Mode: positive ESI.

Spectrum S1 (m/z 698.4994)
81.070 (118) C6H9+; 83.086 (70) C6H11+; 85.101 (51) C6H13+; 95.086 (142) C7H11+; 97.101 (75) C7H13+; 109.101 (100) C8H13+; 111.117 (65) C8H15+; 123.117 (64) C9H15+; 137.133 (43) C10H17+; 285.244 (24); 509.457 (999) C32H61O4+
Interpretation: Lipid: PG 29:0 (C35H69O10P, [M+NH4]+). Eluted at 5.5 min.

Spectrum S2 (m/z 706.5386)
81.070 (169) C6H9+; 83.086 (114) C6H11+; 85.101 (69) C6H13+; 95.086 (218) C7H11+; 97.101 (102) C7H13+; 109.101 (140) C8H13+; 111.117 (52) C8H15+; 123.117 (83) C9H15+; 137.133 (42) C10H17+; 156.042 (24); 551.504 (999) C35H67O4+; 565.520 (46) C36H69O4+
Interpretation: Ion formula C38H77NO8P+; adduct and structure open. Eluted at 5.6 min.

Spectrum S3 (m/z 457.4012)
83.086 (14); 88.076 (32) C4H10NO+; 95.086 (10); 97.101 (13); 112.076 (47) C6H10NO+; 114.055 (14); 116.071 (418) C5H10NO2+; 121.101 (13); 158.081 (150) C7H12NO3+; 175.144 (9); 282.280 (12); 334.312 (13); 380.316 (97) C23H42NO3+; 398.327 (203) C23H44NO4+; 457.401 (999) C26H53N2O4+ precursor
Interpretation: Ion formula C26H53N2O4+; adduct and structure open. Eluted at 5.5 min.

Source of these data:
Organism: Bacillus subtilis
MS platform: Q Exactive
Study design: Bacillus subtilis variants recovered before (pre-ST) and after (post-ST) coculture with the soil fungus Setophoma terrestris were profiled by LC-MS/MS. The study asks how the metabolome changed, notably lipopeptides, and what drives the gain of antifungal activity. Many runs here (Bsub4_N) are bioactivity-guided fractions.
Study: Bacillus-Fungus interaction IV
